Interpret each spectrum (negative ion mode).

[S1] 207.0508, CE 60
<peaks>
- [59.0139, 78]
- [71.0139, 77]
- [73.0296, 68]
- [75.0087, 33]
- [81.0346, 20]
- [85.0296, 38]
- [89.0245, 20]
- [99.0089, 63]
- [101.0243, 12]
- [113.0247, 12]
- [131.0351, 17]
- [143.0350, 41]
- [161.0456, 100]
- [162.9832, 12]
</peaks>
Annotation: Level 3: related to the [M+HCOO]- ion of Ribono-1,4-lactone, O=C1OC(CO)C(O)C1O, with +CH2 (+14.0157 Da). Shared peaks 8, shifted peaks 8. Formula C6H10O5, [M+HCOO]-. Probably one more CH2 (methylated form or homolog); the site is not known. The formula is firmer than the structure. It comes off at 0.7 min.
Assigned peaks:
m/z 59.0139 C2H3O2- loss of C5H8O5
m/z 71.0139 C3H3O2- loss of C4H8O5
m/z 73.0296 C3H5O2- loss of C4H6O5
m/z 75.0087 C2H3O3- loss of C5H8O4
m/z 81.0346 C5H5O- loss of C2H6O6
m/z 85.0296 C4H5O2- loss of C3H6O5
m/z 89.0245 C3H5O3- loss of C4H6O4
m/z 99.0089 C4H3O3- loss of C3H8O4
m/z 101.0243 C4H5O3- loss of C3H6O4
m/z 113.0247 C5H5O3- loss of C2H6O4
m/z 143.0350 C6H7O4- loss of CH2O2 + H2O
m/z 161.0456 C6H9O5- loss of CH2O2

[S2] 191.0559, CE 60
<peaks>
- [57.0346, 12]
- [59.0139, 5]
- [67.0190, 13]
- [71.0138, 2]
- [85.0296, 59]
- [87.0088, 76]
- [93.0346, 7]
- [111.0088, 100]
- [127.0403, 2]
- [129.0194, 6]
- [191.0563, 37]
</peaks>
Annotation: Ion formula C7H11O6-; adduct and structure open. Likely class: Organooxygen compounds. Possibly formed in the source. (p = 1.00). It comes off at 0.8 min.
Assigned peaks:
m/z 57.0346 C3H5O- loss of C4H6O5
m/z 59.0139 C2H3O2- loss of C5H8O4
m/z 67.0190 C4H3O- loss of C3H8O5
m/z 85.0296 C4H5O2- loss of C3H6O4
m/z 87.0088 C3H3O3- loss of C4H8O3
m/z 93.0346 C6H5O- loss of CH6O5
m/z 111.0088 C5H3O3- loss of C2H8O3
m/z 129.0194 C5H5O4- loss of C2H6O2
m/z 191.0563 C7H11O6- (precursor)

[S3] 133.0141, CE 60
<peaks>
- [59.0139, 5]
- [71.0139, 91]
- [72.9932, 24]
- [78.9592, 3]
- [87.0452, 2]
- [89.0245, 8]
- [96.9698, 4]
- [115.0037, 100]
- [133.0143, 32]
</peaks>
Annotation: Ion formula C4H5O5-; adduct and structure open. (p = 1.00). It comes off at 0.7 min.
Assigned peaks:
m/z 59.0139 C2H3O2- loss of C2H2O3
m/z 71.0139 C3H3O2- loss of CH2O3
m/z 72.9932 C2HO3- loss of C2H4O2
m/z 89.0245 C3H5O3- loss of CO2
m/z 115.0037 C4H3O4- loss of H2O
m/z 133.0143 C4H5O5- (precursor)

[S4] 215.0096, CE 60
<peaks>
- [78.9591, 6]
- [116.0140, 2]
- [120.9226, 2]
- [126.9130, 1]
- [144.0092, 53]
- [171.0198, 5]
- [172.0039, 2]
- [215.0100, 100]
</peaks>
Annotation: C10H3N2O4-; most likely C10H4N2O4 as [M-H]-. No structure assigned. (p = 0.99). It comes off at 0.4 min.
Ranked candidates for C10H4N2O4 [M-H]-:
pyrrolo[3,4-f]isoindole-1,3,5,7-tetrone, O=c1[nH]c(=O)c2cc3c(=O)[nH]c(=O)c3cc12, p=49%
pyrrolo[3,4-e]isoindole-1,3,6,8-tetrone, O=c1[nH]c(=O)c2c1ccc1c(=O)[nH]c(=O)c12, p=11%
3,5-diiminofuro[3,4-f][2]benzofuran-1,7-dione, N=c1oc(=O)c2cc3c(=O)oc(=N)c3cc12, p=4%
something else, p=36%

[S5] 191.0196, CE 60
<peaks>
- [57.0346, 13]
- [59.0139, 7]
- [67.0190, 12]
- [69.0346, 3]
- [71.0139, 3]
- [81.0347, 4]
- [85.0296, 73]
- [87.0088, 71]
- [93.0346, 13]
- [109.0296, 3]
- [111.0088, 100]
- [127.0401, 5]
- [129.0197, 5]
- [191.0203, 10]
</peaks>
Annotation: Putatively Citric acid (C6H8O7, [M-H]-): C(=O)(O)CC(O)(CC(=O)O)C(=O)O. Class: Carboxylic acids and derivatives. It comes off at 0.6 min.
Assigned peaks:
m/z 57.0346 C3H5O- loss of C3H2O6
m/z 59.0139 C2H3O2- acetate or sugar cross-ring ion
m/z 67.0190 C4H3O- loss of C2H4O6
m/z 85.0296 C4H5O2- loss of C2H2O5
m/z 87.0088 C3H3O3- loss of C3H4O4
m/z 111.0088 C5H3O3- loss of CH4O4
m/z 129.0197 C5H5O4- loss of CH2O3
m/z 191.0203 C6H7O7- (precursor)

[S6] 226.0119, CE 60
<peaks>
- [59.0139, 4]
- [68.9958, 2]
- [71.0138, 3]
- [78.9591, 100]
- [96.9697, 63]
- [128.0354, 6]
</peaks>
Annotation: C5H9NO7P-; most likely C5H10NO7P as [M-H]-. No structure assigned. Likely class: Carboxylic acids and derivatives. (p = 0.98). It comes off at 0.7 min.
Assigned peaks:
m/z 78.9591 O3P- loss of C5H9NO4
m/z 96.9697 H2O4P- loss of C5H7NO3
m/z 128.0354 C5H6NO3- loss of H3PO4
Ranked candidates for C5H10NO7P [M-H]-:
gamma-Glutamyl phosphate, NC(CCC(=O)OP(=O)(O)O)C(=O)O, p=29%
something else, p=71%

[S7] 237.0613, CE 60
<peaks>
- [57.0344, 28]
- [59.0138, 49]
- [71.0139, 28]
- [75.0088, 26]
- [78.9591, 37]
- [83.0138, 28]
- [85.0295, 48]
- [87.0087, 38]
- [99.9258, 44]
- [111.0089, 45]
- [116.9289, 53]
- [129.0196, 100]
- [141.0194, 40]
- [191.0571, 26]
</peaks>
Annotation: Ion formula C8H13O8-; adduct and structure open. (p = 0.99). It comes off at 0.6 min.
Assigned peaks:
m/z 57.0344 C3H5O- loss of C5H8O7
m/z 59.0138 C2H3O2- loss of C6H10O6
m/z 71.0139 C3H3O2- loss of C5H10O6
m/z 75.0088 C2H3O3- loss of C6H10O5
m/z 83.0138 C4H3O2- loss of C4H10O6
m/z 85.0295 C4H5O2- loss of C4H8O6
m/z 87.0087 C3H3O3- loss of C5H10O5
m/z 111.0089 C5H3O3- loss of C3H10O5
m/z 129.0196 C5H5O4- loss of C3H8O4
m/z 141.0194 C6H5O4- loss of C2H8O4
m/z 191.0571 C7H11O6- loss of CH2O2

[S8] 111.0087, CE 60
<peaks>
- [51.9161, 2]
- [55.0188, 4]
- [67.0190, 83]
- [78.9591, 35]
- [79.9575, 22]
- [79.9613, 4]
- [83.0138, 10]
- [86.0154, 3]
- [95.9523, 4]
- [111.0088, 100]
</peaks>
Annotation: C5H3O3-; most likely C5H4O3 as [M-H]-. No structure assigned. (p = 0.99). It comes off at 0.7 min.
Assigned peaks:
m/z 55.0188 C3H3O- loss of C2O2
m/z 67.0190 C4H3O- loss of CO2
m/z 83.0138 C4H3O2- loss of CO
m/z 111.0088 C5H3O3- (precursor)
Ranked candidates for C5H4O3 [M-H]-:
O=C1C=CC(=CO)O1 (in silico), p=14%
3-hydroxy-2H-pyran-2-one, O=c1occcc1O, p=8%
Citraconic anhydride, CC1=CC(=O)OC1=O, p=5%
something else, p=73%

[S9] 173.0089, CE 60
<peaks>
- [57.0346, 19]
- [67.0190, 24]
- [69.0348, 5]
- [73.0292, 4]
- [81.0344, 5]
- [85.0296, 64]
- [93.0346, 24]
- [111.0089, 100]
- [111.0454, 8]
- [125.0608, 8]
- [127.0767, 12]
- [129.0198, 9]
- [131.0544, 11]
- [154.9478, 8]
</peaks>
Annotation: Ion formula C6H5O6-; adduct and structure open. Likely class: Carboxylic acids and derivatives. (p = 1.00). It comes off at 0.7 min.
Assigned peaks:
m/z 57.0346 C3H5O- loss of C3O5
m/z 67.0190 C4H3O- loss of C2H2O5
m/z 85.0296 C4H5O2- loss of C2O4
m/z 111.0089 C5H3O3- loss of CH2O3
m/z 129.0198 C5H5O4- loss of CO2

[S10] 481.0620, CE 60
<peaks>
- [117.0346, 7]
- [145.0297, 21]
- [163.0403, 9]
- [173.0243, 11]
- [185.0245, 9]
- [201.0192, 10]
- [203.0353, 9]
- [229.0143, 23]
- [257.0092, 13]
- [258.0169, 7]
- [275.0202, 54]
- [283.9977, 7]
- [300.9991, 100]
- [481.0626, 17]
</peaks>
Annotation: C20H17O14-; most likely C20H18O14 as [M-H]-. No structure assigned. Likely class: Tannins. (p = 1.00). It comes off at 0.6 min.
Assigned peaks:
m/z 117.0346 C8H5O-
m/z 145.0297 C9H5O2-
m/z 163.0403 C9H7O3-
m/z 203.0353 C11H7O4-
m/z 275.0202 C13H7O7-
m/z 481.0626 C20H17O14- (precursor)

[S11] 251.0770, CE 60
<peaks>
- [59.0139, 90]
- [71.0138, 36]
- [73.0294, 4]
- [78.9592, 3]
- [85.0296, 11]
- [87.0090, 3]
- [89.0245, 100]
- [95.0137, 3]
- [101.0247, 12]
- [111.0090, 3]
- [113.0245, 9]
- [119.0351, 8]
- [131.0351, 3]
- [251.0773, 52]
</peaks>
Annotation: Ion formula C9H15O8-; adduct and structure open. (p = 1.00). It comes off at 0.7 min.
Assigned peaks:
m/z 59.0139 C2H3O2- loss of C7H12O6
m/z 71.0138 C3H3O2- loss of C6H12O6
m/z 85.0296 C4H5O2- loss of C5H10O6
m/z 89.0245 C3H5O3- loss of C6H10O5
m/z 101.0247 C4H5O3- loss of C5H10O5
m/z 113.0245 C5H5O3- loss of C4H10O5
m/z 119.0351 C4H7O4- loss of C5H8O4
m/z 251.0773 C9H15O8- (precursor)

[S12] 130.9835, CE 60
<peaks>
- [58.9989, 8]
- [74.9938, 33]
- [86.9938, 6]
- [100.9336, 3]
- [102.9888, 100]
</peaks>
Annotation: Unassigned. It comes off at 0.4 min.

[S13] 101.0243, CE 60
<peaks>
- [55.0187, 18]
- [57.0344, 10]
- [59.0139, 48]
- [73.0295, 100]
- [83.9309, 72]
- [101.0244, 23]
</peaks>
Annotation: Ion formula C4H5O3-; adduct and structure open. (p = 0.99). It comes off at 0.7 min.
Assigned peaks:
m/z 55.0187 C3H3O- loss of CH2O2
m/z 57.0344 C3H5O- loss of CO2
m/z 59.0139 C2H3O2- loss of C2H2O
m/z 73.0295 C3H5O2- loss of CO
m/z 101.0244 C4H5O3- (precursor)

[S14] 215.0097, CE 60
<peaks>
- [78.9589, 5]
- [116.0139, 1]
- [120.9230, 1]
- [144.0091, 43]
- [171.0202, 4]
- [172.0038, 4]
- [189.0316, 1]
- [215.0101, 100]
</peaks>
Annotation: C10H3N2O4-; most likely C10H4N2O4 as [M-H]-. No structure assigned. (p = 0.99). It comes off at 0.8 min.
Ranked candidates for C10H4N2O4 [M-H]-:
pyrrolo[3,4-f]isoindole-1,3,5,7-tetrone, O=c1[nH]c(=O)c2cc3c(=O)[nH]c(=O)c3cc12, p=49%
pyrrolo[3,4-e]isoindole-1,3,6,8-tetrone, O=c1[nH]c(=O)c2c1ccc1c(=O)[nH]c(=O)c12, p=11%
3,5-diiminofuro[3,4-f][2]benzofuran-1,7-dione, N=c1oc(=O)c2cc3c(=O)oc(=N)c3cc12, p=4%
something else, p=36%

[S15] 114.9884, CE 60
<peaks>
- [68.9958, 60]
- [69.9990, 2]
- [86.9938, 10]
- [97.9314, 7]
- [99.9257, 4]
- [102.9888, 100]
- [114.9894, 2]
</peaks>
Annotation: Not annotated. It comes off at 0.4 min.

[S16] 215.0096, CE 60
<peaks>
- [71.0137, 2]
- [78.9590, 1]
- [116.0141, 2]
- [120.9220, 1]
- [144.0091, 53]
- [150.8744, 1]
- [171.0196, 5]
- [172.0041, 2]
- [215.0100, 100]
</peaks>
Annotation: C10H3N2O4-; most likely C10H4N2O4 as [M-H]-. No structure assigned. (p = 0.99). It comes off at 0.6 min.
Ranked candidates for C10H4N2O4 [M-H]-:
pyrrolo[3,4-f]isoindole-1,3,5,7-tetrone, O=c1[nH]c(=O)c2cc3c(=O)[nH]c(=O)c3cc12, p=49%
pyrrolo[3,4-e]isoindole-1,3,6,8-tetrone, O=c1[nH]c(=O)c2c1ccc1c(=O)[nH]c(=O)c12, p=11%
3,5-diiminofuro[3,4-f][2]benzofuran-1,7-dione, N=c1oc(=O)c2cc3c(=O)oc(=N)c3cc12, p=4%
something else, p=36%

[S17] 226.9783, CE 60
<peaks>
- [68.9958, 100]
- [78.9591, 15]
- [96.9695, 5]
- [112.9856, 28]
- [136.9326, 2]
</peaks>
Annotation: Ion formula C4HF6O4-; adduct and structure open. Likely class: Carboxylic acids and derivatives. (p = 0.98). It comes off at 0.8 min.
Assigned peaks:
m/z 68.9958 CF3- loss of C3HF3O4
m/z 112.9856 C2F3O2- loss of C2HF3O2

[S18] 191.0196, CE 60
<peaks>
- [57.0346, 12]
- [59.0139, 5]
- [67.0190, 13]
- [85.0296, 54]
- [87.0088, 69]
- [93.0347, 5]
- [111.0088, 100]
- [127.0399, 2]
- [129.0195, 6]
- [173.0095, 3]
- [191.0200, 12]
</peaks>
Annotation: Citric acid, C6H8O7, [M-H]-, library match (level 2). SMILES O=C(O)CC(O)(CC(=O)O)C(=O)O. Class: Organic acids and derivatives > Carboxylic acids and derivatives. It comes off at 0.8 min.
Assigned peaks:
m/z 57.0346 C3H5O- loss of C3H2O6
m/z 59.0139 C2H3O2- acetate or sugar cross-ring ion
m/z 67.0190 C4H3O- loss of C2H4O6
m/z 85.0296 C4H5O2- loss of C2H2O5
m/z 87.0088 C3H3O3- loss of C3H4O4
m/z 111.0088 C5H3O3- loss of CH4O4
m/z 129.0195 C5H5O4- loss of CH2O3
m/z 191.0200 C6H7O7- (precursor)

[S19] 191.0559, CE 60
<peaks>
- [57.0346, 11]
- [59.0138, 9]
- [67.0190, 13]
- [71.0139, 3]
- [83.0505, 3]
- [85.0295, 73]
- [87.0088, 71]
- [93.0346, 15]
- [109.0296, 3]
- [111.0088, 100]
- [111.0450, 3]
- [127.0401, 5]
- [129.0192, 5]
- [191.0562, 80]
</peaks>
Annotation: Ion formula C7H11O6-; adduct and structure open. Likely class: Organooxygen compounds. Possibly formed in the source. (p = 1.00). It comes off at 0.6 min.
Assigned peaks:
m/z 57.0346 C3H5O- loss of C4H6O5
m/z 59.0138 C2H3O2- loss of C5H8O4
m/z 67.0190 C4H3O- loss of C3H8O5
m/z 85.0295 C4H5O2- loss of C3H6O4
m/z 87.0088 C3H3O3- loss of C4H8O3
m/z 93.0346 C6H5O- loss of CH6O5
m/z 111.0088 C5H3O3- loss of C2H8O3
m/z 127.0401 C6H7O3- loss of CH2O2 + H2O
m/z 129.0192 C5H5O4- loss of C2H6O2
m/z 191.0562 C7H11O6- (precursor)

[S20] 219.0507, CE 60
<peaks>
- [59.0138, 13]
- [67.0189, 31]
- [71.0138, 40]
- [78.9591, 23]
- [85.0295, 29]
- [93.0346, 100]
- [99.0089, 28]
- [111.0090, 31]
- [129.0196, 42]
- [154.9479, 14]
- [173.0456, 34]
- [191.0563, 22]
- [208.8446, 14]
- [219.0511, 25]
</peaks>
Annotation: Ion formula C8H11O7-; adduct and structure open. (p = 1.00). It comes off at 0.7 min.
Assigned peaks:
m/z 59.0138 C2H3O2- loss of C6H8O5
m/z 67.0189 C4H3O- loss of C4H8O6
m/z 71.0138 C3H3O2- loss of C5H8O5
m/z 85.0295 C4H5O2- loss of C4H6O5
m/z 93.0346 C6H5O- loss of C2H6O6
m/z 99.0089 C4H3O3- loss of C4H8O4
m/z 111.0090 C5H3O3- loss of C3H8O4
m/z 129.0196 C5H5O4- loss of C3H6O3
m/z 173.0456 C7H9O5- loss of CH2O2
m/z 191.0563 C7H11O6- loss of CO
m/z 219.0511 C8H11O7- (precursor)

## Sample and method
MS platform: Thermo Q Exactive Orbitrap
Study design: Holm oak seedlings from two populations were either kept well watered and uninoculated or exposed to combined stress (Phytophthora cinnamomi inoculation plus withheld water). Leaf metabolomes were compared on day 12 to find pathways tied to pathogen and drought response.
This injection: method: negative mode; run type: pooled QC; chromatography: Reversed phase; ACQUITY UPLC BEH C18 (100 x 2.1mm,1.7um); material: Plant
Data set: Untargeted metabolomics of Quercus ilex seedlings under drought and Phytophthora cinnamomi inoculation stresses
